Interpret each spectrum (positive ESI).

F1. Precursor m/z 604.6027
strong (>30%): 264.267 [C18H34N+] 604.602 [C40H78NO2+ (precursor)]
medium (5-30%): 586.590 [C40H76NO+ (H2O lost)]
weak (<5%): 236.237 [C16H30N+] 250.250 252.267 [C17H34N+] 282.279 [C18H36NO+] 574.590 [C39H76NO+ (CH2O lost)]
Identity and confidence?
Composition C40H78NO2+; not identified further. Likely class: Sphingolipids. Estimated probability 1.00. Retention 507 s.

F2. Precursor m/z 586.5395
strong (>30%): 313.273 [C19H37O3+] 551.501 [C35H67O4+ (H2O + NH3 lost)]
medium (5-30%): 569.506 586.537 [C35H72NO5+ (precursor)]
Identity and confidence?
diacylglycerol; DG 16:0_16:0; C35H68O5; [M+NH4]+. The spectrum gives chain length, not branching or attachment site. Retention 474 s.

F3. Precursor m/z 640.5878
strong (>30%): 339.288 [C21H39O3+] 341.303 [C21H41O3+] 605.549 [C39H73O4+ (H2O + NH3 lost)] 640.587 [C39H78NO5+ (precursor)]
medium (5-30%): 623.564
What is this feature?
DG 18:0_18:1, C39H74O5, [M+NH4]+; diacylglycerol by its class-specific fragments. Double-bond positions are not determined. Retention 507 s.

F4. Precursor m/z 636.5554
strong (>30%): 337.274 [C21H37O3+] 339.289 [C21H39O3+] 601.520 [C39H69O4+ (H2O + NH3 lost)] 636.557 [C39H74NO5+ (precursor)]
medium (5-30%): 619.531 [C39H71O5+ (NH3 lost)]
Best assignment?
DG 18:1_18:2, C39H70O5, [M+NH4]+; diacylglycerol by its class-specific fragments. Double-bond positions are not determined. Retention 458 s.

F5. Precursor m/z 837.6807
strong (>30%): 837.680 [C47H95N2NaO6P+ (precursor)]
medium (5-30%): 654.615 778.608 [C44H86NNaO6P+ (C3H9N lost)]
What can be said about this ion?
[M+Na]+ of SM 42:1;O2, C47H95N2O6P. Estimated probability 0.94. Retention 494 s.

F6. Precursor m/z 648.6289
strong (>30%): 264.268 [C18H34N+] 630.616 [C42H80NO2+ (H2O lost)] 648.625 [C42H82NO3+ (precursor)]
medium (5-30%): 282.278 [C18H36NO+] 612.606 [C42H78NO+ (2 H2O lost)]
weak (<5%): 252.268 [C17H34N+]
Which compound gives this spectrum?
Head-group and chain ions give ceramide: Cer 18:1;O2/24:1, C42H81NO3, [M+H]+. Retention 507 s.

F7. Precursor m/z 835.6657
strong (>30%): 835.664 [C47H93N2NaO6P+ (precursor)]
medium (5-30%): 652.598 776.592 [C44H84NNaO6P+ (C3H9N lost)]
What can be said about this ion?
[M+Na]+ of SM 42:2;O2, C47H93N2O6P. Estimated probability 0.99. Retention 470 s.

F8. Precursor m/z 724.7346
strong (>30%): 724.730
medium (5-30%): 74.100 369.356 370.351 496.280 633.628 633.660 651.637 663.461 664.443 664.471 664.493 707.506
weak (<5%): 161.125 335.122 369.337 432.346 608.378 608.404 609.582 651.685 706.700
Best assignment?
Unknown. Retention 535 s.

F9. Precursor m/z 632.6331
strong (>30%): 632.634 [C42H82NO2+ (precursor)]
medium (5-30%): 266.284 [C18H36N+] 614.621 [C42H80NO+ (H2O lost)]
weak (<5%): 268.301 [C18H38N+] 284.295 [C18H38NO+] 366.373 [C24H48NO+]
Best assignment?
Composition C42H82NO2+; not identified further. Estimated probability 1.00. Retention 514 s.

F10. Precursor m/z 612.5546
strong (>30%): 313.275 [C19H37O3+] 339.290 [C21H39O3+] 577.520 [C37H69O4+ (H2O + NH3 lost)] 612.557 [C37H74NO5+ (precursor)]
medium (5-30%): 595.530 [C37H71O5+ (NH3 lost)]
Annotation?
diacylglycerol; DG 16:0_18:1; C37H70O5; [M+NH4]+. Double-bond positions are not determined. Retention 476 s.

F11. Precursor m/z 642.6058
strong (>30%): 341.305 [C21H41O3+] 607.566 [C39H75O4+ (H2O + NH3 lost)] 642.612
What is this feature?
Lipid: DG 18:0_18:0 (C39H76O5, [M+NH4]+). The spectrum gives chain length, not branching or attachment site. Retention 529 s.

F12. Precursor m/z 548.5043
strong (>30%): 149.059 [C9H9O2+] 419.351 [C27H47O3+ (C8H19N lost)] 475.413 [C31H55O3+ (C4H11N lost)] 548.503 [C35H66NO3+ (precursor)]
medium (5-30%): 107.049 [C7H7O+] 163.110 167.070 [C9H11O3+] 531.479 [C35H63O3+ (NH3 lost)]
weak (<5%): 205.123 219.172
Best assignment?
Composition C35H66NO3+; not identified further. Likely class: Fatty Acyls. Estimated probability 1.00. Retention 489 s.

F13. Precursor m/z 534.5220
strong (>30%): 534.522 [C35H68NO2+ (precursor)]
medium (5-30%): 264.268 [C18H34N+] 516.518
weak (<5%): 121.102 [C9H13+] 252.261 270.278 [C17H36NO+] 282.285 294.279 [C19H36NO+]
What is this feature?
Level 3: Cer 18:1;O2/17:0 | C35H69NO3 | [M+H-H2O]+. Double-bond positions are not determined. Retention 509 s.

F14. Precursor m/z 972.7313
strong (>30%): 630.614 [C42H80NO2+] 954.725 [C54H100NO12+ (H2O lost)] 972.733 [C54H102NO13+ (precursor)]
medium (5-30%): 264.267 [C18H34N+] 612.613 648.627
weak (<5%): 792.678 810.676 [C48H92NO8+ (C6H10O5 lost)]
Identity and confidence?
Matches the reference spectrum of Hex2Cer 18:1;O2/24:1: C54H101NO13, ion [M+H]+. Double-bond positions are not determined. Belongs to dihexosylceramide. Retention 459 s.

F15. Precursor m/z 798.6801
strong (>30%): 618.619 [C41H80NO2+ (C6H12O6 lost)] 780.666 [C47H90NO7+ (H2O lost)]
medium (5-30%): 264.269 [C18H34N+] 600.609 [C41H78NO+ (C6H14O7 lost)] 636.626 [C41H82NO3+ (C6H10O5 lost)] 739.552
weak (<5%): 184.071 250.249
Annotation?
C47H92NO8+; most likely C47H91NO8 as [M+H]+. No structure assigned. Likely class: Sphingolipids. Estimated probability 1.00. Retention 490 s.

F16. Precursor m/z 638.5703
strong (>30%): 339.289 [C21H39O3+] 603.534 [C39H71O4+ (H2O + NH3 lost)]
medium (5-30%): 621.544 [C39H73O5+ (NH3 lost)] 638.571 [C39H76NO5+ (precursor)]
What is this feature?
DG 18:1_18:1, C39H72O5, [M+NH4]+; diacylglycerol by its class-specific fragments. Chain lengths come from the fragments; sn-positions and double-bond positions are open. Retention 480 s.

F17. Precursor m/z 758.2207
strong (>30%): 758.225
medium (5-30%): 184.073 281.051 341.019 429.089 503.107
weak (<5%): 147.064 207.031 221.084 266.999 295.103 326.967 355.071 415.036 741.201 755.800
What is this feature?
Unassigned. Retention 510 s.

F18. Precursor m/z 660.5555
strong (>30%): 339.290 [C21H39O3+] 625.516 [C41H69O4+ (H2O + NH3 lost)] 643.526 [C41H71O5+ (NH3 lost)] 660.556 [C41H74NO5+ (precursor)]
medium (5-30%): 269.225 [C20H29+] 287.240 337.266 361.275 [C26H35N+•]
weak (<5%): 203.178 [C15H23+]
Identity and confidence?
Head-group and chain ions give diacylglycerol: DG 18:1_20:4, C41H70O5, [M+NH4]+. Retention 458 s.

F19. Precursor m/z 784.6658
strong (>30%): 604.600 [C40H78NO2+ (C6H12O6 lost)] 766.656 [C46H88NO7+ (H2O lost)] 784.662 [C46H90NO8+ (precursor)]
medium (5-30%): 184.073 264.268 [C18H34N+] 586.588 [C40H76NO+ (C6H14O7 lost)] 622.609 [C40H80NO3+ (C6H10O5 lost)]
Which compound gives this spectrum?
C46H90NO8+; most likely C46H89NO8 as [M+H]+. No structure assigned. Likely class: Sphingolipids. Estimated probability 1.00. Retention 474 s.

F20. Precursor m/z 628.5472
strong (>30%): 628.550 [C37H74NO6+ (precursor)]
medium (5-30%): 355.286 [C21H39O4+] 383.317 [C23H43O4+] 411.348 [C25H47O4+] 439.374 467.410 [C29H55O4+ (C8H19NO2 lost)] 523.471 [C33H63O4+ (C4H11NO2 lost)]
weak (<5%): 309.277 [C20H37O2+] 313.282 383.292 495.428 495.447 551.499 [C35H67O4+ (C2H7NO2 lost)] 593.511 [C37H69O5+ (H2O + NH3 lost)] 593.555 611.343 611.566
Best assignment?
triacylglycerol; TG 34:0; C37H70O6; [M+NH4]+. Retention 497 s.

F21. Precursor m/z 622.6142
strong (>30%): 264.268 [C18H34N+] 604.601 [C40H78NO2+ (H2O lost)]
medium (5-30%): 282.279 [C18H36NO+] 586.590 [C40H76NO+ (2 H2O lost)] 622.612 [C40H80NO3+ (precursor)]
weak (<5%): 252.267 [C17H34N+]
Identity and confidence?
Lipid: Cer 18:1;O2/22:0 (C40H79NO3, [M+H]+). Double-bond positions are not determined. Retention 505 s.

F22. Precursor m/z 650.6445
strong (>30%): 264.268 [C18H34N+] 632.633 [C42H82NO2+ (H2O lost)]
medium (5-30%): 252.268 [C17H34N+] 282.279 [C18H36NO+] 602.622 [C41H80NO+ (CH4O2 lost)] 614.623 [C42H80NO+ (2 H2O lost)] 650.643 [C42H84NO3+ (precursor)]
What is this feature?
[M+H]+ of Cer 18:1;O2/24:0, C42H83NO3 (rule-based lipid annotation). Retention 532 s.

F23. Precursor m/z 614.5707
strong (>30%): 579.534 [C37H71O4+ (H2O + NH3 lost)]
medium (5-30%): 313.271 [C19H37O3+] 341.303 [C21H41O3+] 614.571 [C37H76NO5+ (precursor)]
What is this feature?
Ion formula probably C37H76NO5+. Retention 504 s.

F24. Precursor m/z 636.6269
strong (>30%): 264.268 [C18H34N+] 618.619 [C41H80NO2+ (H2O lost)] 636.627 [C41H82NO3+ (precursor)]
medium (5-30%): 278.283 [C19H36N+] 600.608 [C41H78NO+ (2 H2O lost)]
weak (<5%): 282.278 [C18H36NO+]
Identity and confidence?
Level 3: Cer 41:1;O2 | C41H81NO3 | [M+H]+. Sum composition; the individual chains are not resolved. Retention 517 s.

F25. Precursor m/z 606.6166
strong (>30%): 588.608 [C40H78NO+ (H2O lost)] 606.619 [C40H80NO2+ (precursor)]
medium (5-30%): 266.284 [C18H36N+] 340.358 [C22H46NO+]
weak (<5%): 284.291
Annotation?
Composition C40H80NO2+; not identified further. Likely class: Sphingolipids. Estimated probability 1.00. Retention 512 s.

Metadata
Species: Homo sapiens
Sample metadata: neuropathy: Neuropathy; method: reversed-phase LC-MS QTOF positive mode; clinical group: Normoglycemic; material: plasma
Project: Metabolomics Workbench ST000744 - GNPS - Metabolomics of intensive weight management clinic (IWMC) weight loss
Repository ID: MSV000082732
